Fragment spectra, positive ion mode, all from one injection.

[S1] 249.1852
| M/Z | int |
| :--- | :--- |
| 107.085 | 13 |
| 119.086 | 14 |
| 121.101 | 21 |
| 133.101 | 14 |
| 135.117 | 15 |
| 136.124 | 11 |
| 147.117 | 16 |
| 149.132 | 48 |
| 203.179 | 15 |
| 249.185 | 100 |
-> The ion is C16H25O2+. Estimated probability 1.00. RT = 12.1 min.
Assigned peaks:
m/z 107.085 C8H11+ loss of C8H14O2
m/z 119.086 C9H11+ loss of C7H14O2
m/z 121.101 C9H13+ loss of C7H12O2
m/z 133.101 C10H13+ loss of C6H12O2
m/z 135.117 C10H15+ loss of C6H10O2
m/z 147.117 C11H15+ loss of C5H10O2
m/z 149.132 C11H17+ loss of C5H8O2
m/z 203.179 C15H23+ loss of CH2O2
m/z 249.185 C16H25O2+ (precursor)

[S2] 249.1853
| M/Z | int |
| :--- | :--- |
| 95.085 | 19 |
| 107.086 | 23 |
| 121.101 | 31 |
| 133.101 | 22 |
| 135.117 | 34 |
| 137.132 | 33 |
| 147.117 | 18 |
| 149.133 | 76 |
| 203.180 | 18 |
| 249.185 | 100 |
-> The ion is C16H25O2+. Estimated probability 1.00. RT = 12.2 min.
Assigned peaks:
m/z 95.085 C7H11+ loss of C9H14O2
m/z 107.086 C8H11+ loss of C8H14O2
m/z 121.101 C9H13+ loss of C7H12O2
m/z 133.101 C10H13+ loss of C6H12O2
m/z 135.117 C10H15+ loss of C6H10O2
m/z 137.132 C10H17+ loss of C6H8O2
m/z 147.117 C11H15+ loss of C5H10O2
m/z 149.133 C11H17+ loss of C5H8O2
m/z 203.180 C15H23+ loss of CH2O2
m/z 249.185 C16H25O2+ (precursor)

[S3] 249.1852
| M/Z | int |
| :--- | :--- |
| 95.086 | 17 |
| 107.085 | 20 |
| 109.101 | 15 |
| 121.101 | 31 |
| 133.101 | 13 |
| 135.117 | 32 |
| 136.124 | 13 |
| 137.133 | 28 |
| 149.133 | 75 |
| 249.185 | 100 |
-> The ion is C16H25O2+. Estimated probability 1.00. RT = 12.2 min.
Assigned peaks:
m/z 95.086 C7H11+ loss of C9H14O2
m/z 107.085 C8H11+ loss of C8H14O2
m/z 109.101 C8H13+ loss of C8H12O2
m/z 121.101 C9H13+ loss of C7H12O2
m/z 133.101 C10H13+ loss of C6H12O2
m/z 135.117 C10H15+ loss of C6H10O2
m/z 137.133 C10H17+ loss of C6H8O2
m/z 149.133 C11H17+ loss of C5H8O2
m/z 249.185 C16H25O2+ (precursor)

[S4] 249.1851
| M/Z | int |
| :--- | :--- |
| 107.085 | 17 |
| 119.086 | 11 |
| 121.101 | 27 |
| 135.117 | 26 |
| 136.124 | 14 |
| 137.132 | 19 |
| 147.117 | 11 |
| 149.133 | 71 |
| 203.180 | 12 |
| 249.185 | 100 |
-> The ion is C16H25O2+. Estimated probability 1.00. RT = 12.2 min.
Assigned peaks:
m/z 107.085 C8H11+ loss of C8H14O2
m/z 119.086 C9H11+ loss of C7H14O2
m/z 121.101 C9H13+ loss of C7H12O2
m/z 135.117 C10H15+ loss of C6H10O2
m/z 137.132 C10H17+ loss of C6H8O2
m/z 147.117 C11H15+ loss of C5H10O2
m/z 149.133 C11H17+ loss of C5H8O2
m/z 203.180 C15H23+ loss of CH2O2
m/z 249.185 C16H25O2+ (precursor)

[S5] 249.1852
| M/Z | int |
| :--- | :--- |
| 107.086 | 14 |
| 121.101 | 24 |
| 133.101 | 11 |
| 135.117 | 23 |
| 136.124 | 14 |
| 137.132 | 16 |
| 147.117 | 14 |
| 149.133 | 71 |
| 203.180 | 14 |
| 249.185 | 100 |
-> The ion is C16H25O2+. Estimated probability 1.00. RT = 12.3 min.
Assigned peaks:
m/z 107.086 C8H11+ loss of C8H14O2
m/z 121.101 C9H13+ loss of C7H12O2
m/z 133.101 C10H13+ loss of C6H12O2
m/z 135.117 C10H15+ loss of C6H10O2
m/z 137.132 C10H17+ loss of C6H8O2
m/z 147.117 C11H15+ loss of C5H10O2
m/z 149.133 C11H17+ loss of C5H8O2
m/z 203.180 C15H23+ loss of CH2O2
m/z 249.185 C16H25O2+ (precursor)

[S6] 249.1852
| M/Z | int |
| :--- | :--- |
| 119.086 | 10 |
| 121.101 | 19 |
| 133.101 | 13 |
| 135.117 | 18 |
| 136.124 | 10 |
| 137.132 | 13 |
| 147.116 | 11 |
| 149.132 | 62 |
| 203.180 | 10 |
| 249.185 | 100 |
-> The ion is C16H25O2+. Estimated probability 1.00. RT = 12.3 min.
Assigned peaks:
m/z 119.086 C9H11+ loss of C7H14O2
m/z 121.101 C9H13+ loss of C7H12O2
m/z 133.101 C10H13+ loss of C6H12O2
m/z 135.117 C10H15+ loss of C6H10O2
m/z 137.132 C10H17+ loss of C6H8O2
m/z 147.116 C11H15+ loss of C5H10O2
m/z 149.132 C11H17+ loss of C5H8O2
m/z 203.180 C15H23+ loss of CH2O2
m/z 249.185 C16H25O2+ (precursor)

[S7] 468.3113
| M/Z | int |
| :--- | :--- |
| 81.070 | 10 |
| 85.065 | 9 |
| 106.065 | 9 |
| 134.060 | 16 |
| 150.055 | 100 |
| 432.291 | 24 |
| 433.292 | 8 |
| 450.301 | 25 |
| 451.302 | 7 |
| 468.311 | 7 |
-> The ion is C29H42NO4+. Class: Prenol lipids. Estimated probability 0.99. RT = 13.1 min.
Assigned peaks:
m/z 81.070 C6H9+
m/z 85.065 C5H9O+
m/z 106.065 C7H8N+
m/z 134.060 C8H8NO+
m/z 150.055 C8H8NO2+
m/z 432.291 C29H38NO2+ loss of 2 H2O
m/z 450.301 C29H40NO3+ loss of H2O
m/z 468.311 C29H42NO4+ (precursor)

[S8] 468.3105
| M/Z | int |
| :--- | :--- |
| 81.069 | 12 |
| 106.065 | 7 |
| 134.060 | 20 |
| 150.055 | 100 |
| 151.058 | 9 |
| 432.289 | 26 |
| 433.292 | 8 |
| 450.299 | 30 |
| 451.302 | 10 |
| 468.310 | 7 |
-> Likely formula C29H41NO4 ([M+H]+, ion C29H42NO4+). Class: Prenol lipids. Estimated probability 0.91. RT = 13.1 min.
Chance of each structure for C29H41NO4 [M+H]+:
Xanthomonic acid, CC(=CCCC(C)=CCc1cc(C(=O)O)ccc1N)CCC=C(C)CCC=C(C)CCC(=O)O (0.48)
none of these (0.52)
Assigned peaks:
m/z 81.069 C6H9+
m/z 106.065 C7H8N+
m/z 134.060 C8H8NO+
m/z 150.055 C8H8NO2+
m/z 432.289 C29H38NO2+ loss of 2 H2O
m/z 450.299 C29H40NO3+ loss of H2O
m/z 468.310 C29H42NO4+ (precursor)

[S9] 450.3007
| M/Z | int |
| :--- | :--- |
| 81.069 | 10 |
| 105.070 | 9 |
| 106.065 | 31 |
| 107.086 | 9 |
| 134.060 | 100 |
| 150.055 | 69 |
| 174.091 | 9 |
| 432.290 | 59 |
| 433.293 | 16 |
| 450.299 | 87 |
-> Ion formula probably C29H40NO3+. Estimated probability 0.70. RT = 13.1 min.
Assigned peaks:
m/z 81.069 C6H9+
m/z 105.070 C8H9+
m/z 106.065 C7H8N+
m/z 107.086 C8H11+
m/z 134.060 C8H8NO+
m/z 150.055 C8H8NO2+
m/z 174.091 C11H12NO+
m/z 432.290 C29H38NO2+ loss of H2O
m/z 450.299 C29H40NO3+ (precursor)

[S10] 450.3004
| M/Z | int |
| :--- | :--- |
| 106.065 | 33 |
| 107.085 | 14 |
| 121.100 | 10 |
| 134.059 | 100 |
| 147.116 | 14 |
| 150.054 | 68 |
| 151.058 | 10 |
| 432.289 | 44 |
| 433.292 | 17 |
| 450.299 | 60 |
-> Ion formula probably C29H40NO3+. Estimated probability 0.70. RT = 13.2 min.
Assigned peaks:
m/z 106.065 C7H8N+
m/z 107.085 C8H11+
m/z 121.100 C9H13+
m/z 134.059 C8H8NO+
m/z 147.116 C11H15+
m/z 150.054 C8H8NO2+
m/z 432.289 C29H38NO2+ loss of H2O
m/z 450.299 C29H40NO3+ (precursor)

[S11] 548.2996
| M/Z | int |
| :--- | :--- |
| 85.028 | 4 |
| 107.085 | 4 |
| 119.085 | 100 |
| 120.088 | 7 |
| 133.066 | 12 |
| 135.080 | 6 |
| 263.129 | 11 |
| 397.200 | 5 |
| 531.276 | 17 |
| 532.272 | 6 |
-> Unassigned. RT = 15.5 min

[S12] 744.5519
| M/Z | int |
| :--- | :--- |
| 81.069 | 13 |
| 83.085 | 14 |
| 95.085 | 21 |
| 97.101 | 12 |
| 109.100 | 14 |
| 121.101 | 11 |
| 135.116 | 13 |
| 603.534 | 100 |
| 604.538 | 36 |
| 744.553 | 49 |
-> [M+H]+ of PE 36:2, C41H78NO8P (rule-based lipid annotation). RT = 15.5 min.
Assigned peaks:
m/z 81.069 C6H9+
m/z 83.085 C6H11+
m/z 95.085 C7H11+
m/z 97.101 C7H13+
m/z 109.100 C8H13+
m/z 121.101 C9H13+
m/z 135.116 C10H15+
m/z 603.534 C39H71O4+ loss of C2H8NO4P
m/z 744.553 C41H79NO8P+ (precursor)

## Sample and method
Sample origin: Burkholderia
Instrument: impact
Extract: solid-phase extraction
Medium: LB
Time: 24 h
Strain: Burkholderia multivorans ATCC 17616
Data set: Burkholderia trimethoprim LB
Keywords: Burkholderia, Trimethoprim
MassIVE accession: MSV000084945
